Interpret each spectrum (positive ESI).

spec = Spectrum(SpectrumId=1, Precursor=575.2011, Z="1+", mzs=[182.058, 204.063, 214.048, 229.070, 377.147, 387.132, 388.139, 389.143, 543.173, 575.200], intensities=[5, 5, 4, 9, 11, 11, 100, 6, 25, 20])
No annotation. RT 15.5 min.

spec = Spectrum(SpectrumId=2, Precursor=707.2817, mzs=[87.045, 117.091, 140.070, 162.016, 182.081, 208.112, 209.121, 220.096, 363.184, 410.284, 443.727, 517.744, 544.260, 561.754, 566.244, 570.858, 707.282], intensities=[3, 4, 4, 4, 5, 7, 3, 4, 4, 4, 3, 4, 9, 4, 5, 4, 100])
Not annotated. RT 15.5 min.

spec = Spectrum(SpectrumId=3, Precursor=624.2148, Z="1+", mzs=[70.029, 70.066, 86.097, 88.040, 116.071, 119.049, 133.061, 136.076, 146.060, 148.076, 157.061, 158.045, 185.056, 213.051, 231.061, 251.103, 279.133, 328.078, 346.088, 463.146, 481.156, 509.151], intensities=[51, 22, 7, 22, 55, 9, 8, 100, 11, 9, 11, 10, 40, 8, 25, 8, 28, 9, 31, 15, 28, 32], assignment=["C3H4NO+", "C4H8N+", "C5H12N+", "C3H6NO2+", "C5H10NO2+", "C8H7O+", "C4H9N2O3+", "C8H10NO+", "C9H8NO+", "C9H10NO+", "C6H9N2O3+", "C6H8NO4+", "C7H9N2O4+", "C8H9N2O5+", "C8H11N2O6+", "C12H15N2O4+", "C12H17N5O3+•", "C12H14N3O8+", "C12H16N3O9+", "", "C20H25N4O10+", "C21H25N4O11+"])
Likely formula C26H33N5O13 ([M+H]+, ion C26H34N5O13+). RT 15.6 min.

spec = Spectrum(SpectrumId=4, Precursor=352.0816, Z="1+", mzs=[70.029, 70.066, 81.034, 84.045, 84.081, 86.097, 88.040, 98.060, 116.071, 120.081, 123.081, 124.076, 152.032, 186.020, 189.052, 190.060, 223.040, 228.086, 238.071, 306.168, 310.072, 352.082], intensities=[5, 13, 4, 10, 6, 7, 5, 4, 9, 7, 6, 7, 4, 11, 17, 8, 24, 9, 4, 6, 6, 100], assignment=["C3H4NO+", "C4H8N+", "C5H5O+", "C4H6NO+", "C5H10N+", "C5H12N+", "C3H6NO2+", "C5H8NO+", "C5H10NO2+", "C8H10N+", "C8H11O+", "C7H10NO+", "C5H7NNaO3+", "", "C9H10NaO3+", "C9H11NaO3+•", "C9H12NaO3S+", "C10H14NO5+", "C11H12NO5+", "", "C12H17NNaO5S+ (loss of C2H2O)", "precursor"])
Likely formula C14H19NO6S ([M+Na]+, ion C14H19NNaO6S+). Likely class: Carboxylic acids and derivatives. RT 15.6 min.

spec = Spectrum(SpectrumId=5, Precursor=264.0535, Z="1+", mzs=[73.029, 76.022, 83.013, 101.024, 105.001, 112.022, 114.038, 118.032, 119.034, 120.081, 122.027, 146.027, 158.027, 164.038, 176.038, 204.033, 222.043], intensities=[8, 44, 5, 11, 7, 6, 8, 33, 5, 4, 100, 21, 13, 46, 11, 32, 24], assignment=["C3H5O2+", "C2H6NS+", "C4H3O2+", "C4H5O3+", "C3H5O2S+", "C5H6NS+", "C5H8NS+", "C4H8NOS+", "", "C8H10N+", "C3H8NO2S+", "C5H8NO2S+", "C6H8NO2S+", "C5H10NO3S+", "C6H10NO3S+ (loss of C3H4O3)", "C7H10NO4S+ (loss of C2H4O2)", "C7H12NO5S+ (loss of C2H2O)"])
Likely formula C9H13NO6S ([M+H]+, ion C9H14NO6S+). RT 15.7 min.

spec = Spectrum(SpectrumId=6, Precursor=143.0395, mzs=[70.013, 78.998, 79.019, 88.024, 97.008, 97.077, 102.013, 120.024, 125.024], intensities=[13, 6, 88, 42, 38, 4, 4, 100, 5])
Unassigned. RT 15.7 min.

spec = Spectrum(SpectrumId=7, Precursor=325.0517, Z="1+", mzs=[74.007, 116.017, 120.012, 120.996, 122.027, 146.027, 153.999, 162.022, 164.037, 178.000, 237.036, 279.047, 283.041], intensities=[7, 15, 6, 9, 16, 7, 4, 100, 20, 5, 8, 10, 8], assignment=["C2H4NS+", "C4H6NOS+", "C3H6NO2S+", "C3H5O3S+", "C3H8NO2S+", "C5H8NO2S+", "C3H8NO2S2+", "C5H8NO3S+", "C5H10NO3S+", "C5H8NO2S2+", "C7H13N2O3S2+ (loss of C3H4O3)", "C9H15N2O4S2+ (loss of CH2O2)", "C8H15N2O5S2+ (loss of C2H2O)"])
Level 2: N,N'-Diacetyl-L-cystine | C10H16N2O6S2 | [M+H]+ | C(=O)(O)C(CSSCC(NC(C)=O)C(=O)O)NC(C)=O. RT 15.7 min.

spec = Spectrum(SpectrumId=8, Precursor=109.0287, Z="1+", mzs=[79.055, 81.034, 81.070, 86.007, 109.029], intensities=[4, 100, 7, 9, 30], assignment=["", "C5H5O+ (loss of CO)", "", "", "precursor"])
Ion formula C6H5O2+; adduct and structure open. RT 15.8 min.
Ranked candidates: 1,4-benzoquinone, O=C1C=CC(=O)C=C1 as [M+H]+ 23%; 1,2-Benzoquinone, O=C1C=CC=CC1=O as [M+H]+ 15%; 5-Hydroxymethyl-2-furancarboxaldehyde, O=Cc1ccc(CO)o1 as [M+H-H2O]+ 14%; Pyrogallol, Oc1cccc(O)c1O as [M+H-H2O]+ 4%; Hydroxyquinol, Oc1ccc(O)c(O)c1 as [M+H-H2O]+ 3%; something else 41%

spec = Spectrum(SpectrumId=9, Precursor=399.1552, Z="1+", mzs=[70.066, 84.045, 120.081, 122.060, 130.065, 168.066, 169.089, 184.076, 184.112, 186.092, 206.081, 210.091, 226.123, 234.091, 251.118, 262.086, 280.097, 337.155, 346.109, 363.134, 381.144, 399.155], intensities=[13, 12, 12, 20, 37, 18, 16, 61, 20, 14, 17, 15, 59, 59, 13, 25, 11, 34, 13, 100, 73, 91], assignment=["C4H8N+", "C4H6NO+", "C8H10N+", "C7H8NO+", "C9H8N+", "C8H10NO3+", "C12H11N+•", "C12H10NO+", "C13H14N+", "C12H12NO+", "C11H12NO3+", "C14H12NO+", "C15H16NO+", "C16H12NO+", "C16H15N2O+", "C17H12NO2+", "C17H14NO3+", "C20H21N2O3+ (loss of CH2O3)", "C21H16NO4+ (loss of 2 H2O + NH3)", "C21H19N2O4+ (loss of 2 H2O)", "C21H21N2O5+ (loss of H2O)", "precursor"])
Formula C21H22N2O6 ([M+H]+), rings plus double bonds: 12. No structure assigned. RT 15.8 min.

spec = Spectrum(SpectrumId=10, Precursor=216.1228, Z="1+", mzs=[70.066, 71.050, 81.034, 83.050, 84.081, 86.097, 92.901, 99.044, 100.076, 110.061, 111.044, 126.092, 129.055, 133.928, 151.939, 164.990, 170.027, 180.101, 198.113, 216.123], intensities=[10, 8, 6, 4, 5, 3, 3, 3, 4, 4, 3, 35, 3, 4, 17, 3, 5, 3, 67, 100], assignment=["C4H8N+", "C4H7O+", "C5H5O+", "C5H7O+", "C5H10N+", "C5H12N+", "", "C5H7O2+", "C5H10NO+", "C6H8NO+", "C6H7O2+", "C7H12NO+ (loss of C3H6O3)", "C6H9O3+ (loss of C4H9NO)", "", "", "", "", "", "C10H16NO3+ (loss of H2O)", "precursor"])
Ion formula C10H18NO4+; adduct and structure open. RT 15.8 min.

spec = Spectrum(SpectrumId=11, Precursor=204.0864, Z="1+", mzs=[83.013, 84.045, 84.960, 85.029, 96.045, 97.029, 98.060, 99.044, 110.060, 112.022, 114.038, 114.055, 126.055, 127.039, 138.055, 139.982, 144.065, 145.050, 158.027, 168.066, 186.076, 204.087], intensities=[25, 77, 29, 37, 67, 62, 20, 17, 17, 49, 15, 100, 81, 20, 62, 16, 32, 19, 21, 18, 18, 93], assignment=["C4H3O2+", "C4H6NO+", "", "C4H5O2+", "C5H6NO+", "C5H5O2+", "C5H8NO+", "C5H7O2+", "C6H8NO+ (loss of C2H6O4)", "", "", "C5H8NO2+ (loss of C3H6O3)", "C6H8NO2+ (loss of C2H6O3)", "C6H7O3+ (loss of C2H7NO2)", "C7H8NO2+ (loss of CH6O3)", "", "C6H10NO3+ (loss of C2H4O2)", "C6H9O4+ (loss of C2H5NO)", "", "C8H10NO3+ (loss of 2 H2O)", "C8H12NO4+ (loss of H2O)", "precursor"])
Ion formula C8H14NO5+; adduct and structure open. RT 15.9 min.

spec = Spectrum(SpectrumId=12, Precursor=222.0429, Z="1+", mzs=[73.029, 76.022, 83.013, 86.991, 91.055, 101.024, 102.001, 105.001, 112.022, 114.038, 119.034, 120.012, 120.081, 122.027, 138.056, 148.006, 148.112, 158.027, 176.038, 194.094, 204.032, 222.041], intensities=[23, 55, 12, 7, 6, 37, 10, 18, 31, 23, 23, 6, 25, 35, 8, 10, 6, 43, 27, 6, 100, 15], assignment=["C3H5O2+", "C2H6NS+", "C4H3O2+", "C3H3OS+", "C7H7+", "C4H5O3+", "C3H4NOS+", "C3H5O2S+", "C5H6NS+", "C5H8NS+", "C4H7O4+", "C3H6NO2S+", "", "C3H8NO2S+", "C7H8NO2+ (loss of H4O3S)", "C4H6NO3S+ (loss of C3H6O2)", "", "C6H8NO2S+ (loss of CH2O2 + H2O)", "C6H10NO3S+ (loss of CH2O2)", "", "C7H10NO4S+ (loss of H2O)", "precursor"])
Likely formula C7H11NO5S ([M+H]+, ion C7H12NO5S+). Likely class: Carboxylic acids and derivatives. RT 15.9 min.
Ranked candidates for C7H11NO5S [M+H]+: CC(C(=O)O)C(=O)NC(CS)C(=O)O (in silico) 9%; CC(C(=O)O)C(=O)SCC(N)C(=O)O (in silico) 4%; O=C(O)CCC(=O)NC(CS)C(=O)O (in silico) 4%; something else 83%

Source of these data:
Organism: Streptomyces pratensis
Acquired on: Q Exactive
Sample: genotype: wild type; medium: SY; extract: PBS
Study: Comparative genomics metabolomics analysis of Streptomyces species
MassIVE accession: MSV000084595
